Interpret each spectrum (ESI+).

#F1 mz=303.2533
x=285.242; h=10000; ion=C17H33O3+ (H2O lost)
x=211.205; h=7300; ion=C14H27O+ (C3H8O3 lost)
x=286.245; h=1764
x=95.086; h=971; ion=C7H11+
x=123.117; h=811; ion=C9H15+
x=109.103; h=645
x=137.131; h=557; ion=C10H17+
x=111.117; h=548; ion=C8H15+
x=212.209; h=548
x=229.215; h=525; ion=C14H29O2+ (C3H6O2 lost)
x=110.102; h=382
x=151.145; h=353
What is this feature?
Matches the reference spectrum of MG 14:0: C17H34O4, ion [M+H]+. Elutes at 4.5 min.

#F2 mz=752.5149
x=752.515; h=10000; ion=C38H74NO13+ (precursor)
x=233.189; h=2159; ion=C16H25O+
x=133.086; h=1169; ion=C6H13O3+
x=277.215; h=1091; ion=C18H29O2+
x=735.487; h=938; ion=C38H71O13+ (NH3 lost)
x=147.081; h=745; ion=C10H11O+
x=165.092; h=479; ion=C10H13O2+
x=121.065; h=448; ion=C8H9O+
x=234.194; h=425
x=278.218; h=356
x=736.490; h=309
x=259.206; h=306; ion=C18H27O+
x=177.112; h=269; ion=C8H17O4+
x=149.096; h=222; ion=C10H13O+
Which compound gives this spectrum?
Likely formula C38H70O13 ([M+NH4]+, ion C38H74NO13+). Elutes at 5.3 min.
Structure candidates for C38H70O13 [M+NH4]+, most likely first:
CC(C)(C)CC(C)(C)c1ccc(OCCOCCOCCOCCOCCOCCOCCOCCOCCOCCOCCOCCO)cc1 0.48
CCCCCCCCc1ccc(OCCOCCOCCOCCOCCOCCOCCOCCOCCOCCOCCOCCO)cc1 0.12
other 0.40

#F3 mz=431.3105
x=326.270; h=10000; ion=C19H36NO3+
x=413.301; h=6973; ion=C22H41N2O5+ (H2O lost)
x=145.062; h=5586; ion=C5H9N2O3+
x=327.271; h=3115
x=298.274; h=2732; ion=C18H36NO2+
x=106.050; h=1788; ion=C3H8NO3+
x=163.073; h=1621
x=280.262; h=1327; ion=C18H34NO+
x=414.305; h=1272
x=299.274; h=1074
x=395.290; h=888; ion=C22H39N2O4+ (2 H2O lost)
x=243.151; h=876
x=415.306; h=726
x=149.133; h=720; ion=C11H17+
Annotation?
Likely formula C22H42N2O6 ([M+H]+, ion C22H43N2O6+). Elutes at 5.3 min.
Structure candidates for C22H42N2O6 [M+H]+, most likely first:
N-3-hydroxy-13-methyl-hexadecanoyl glycyl-serine, CC(C)CCCCCCCCCCCC(O)CC(=O)NCC(=O)NC(CO)C(=O)O 0.46
CCCCCCCCCCCCCCC(O)CC(=O)NCC(=O)NC(CO)C(=O)O (in silico) 0.04
other 0.50

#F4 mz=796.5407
x=796.542; h=10000; ion=C40H78NO14+ (precursor)
x=233.190; h=3223; ion=C16H25O+
x=277.216; h=2220; ion=C18H29O2+
x=147.080; h=1267; ion=C10H11O+
x=133.087; h=1186; ion=C6H13O3+
x=165.090; h=1011; ion=C10H13O2+
x=779.513; h=900; ion=C40H75O14+ (NH3 lost)
x=278.219; h=806
x=177.115; h=783; ion=C11H15NO+•
x=234.192; h=752
x=149.095; h=530; ion=C10H13O+
x=121.064; h=511; ion=C8H9O+
x=133.107; h=440
x=259.206; h=405; ion=C18H27O+
What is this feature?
The ion is C40H78NO14+. Elutes at 5.3 min.

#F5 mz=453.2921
x=453.291; h=10000; ion=C22H42N2NaO6+ (precursor)
x=277.215; h=1968
x=389.216; h=1891
x=366.262; h=1427
x=442.803; h=949
x=265.161; h=833
x=199.125; h=826
x=121.065; h=818; ion=C8H9O+
x=188.105; h=818; ion=C10H15NNaO+
x=177.111; h=803
x=133.082; h=771
x=254.140; h=764; ion=C13H20NO4+
x=407.208; h=764
x=389.717; h=625
Which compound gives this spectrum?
Likely formula C22H42N2O6 ([M+Na]+, ion C22H42N2NaO6+). Another ion of the same compound would help confirm this. Elutes at 5.3 min.

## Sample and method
Organism: Cyanobacteria
Mass spectrometer: maXis
Study: Cyanobacteria Plate 32 33 34
Tags: cyanobacterial extracts
MassIVE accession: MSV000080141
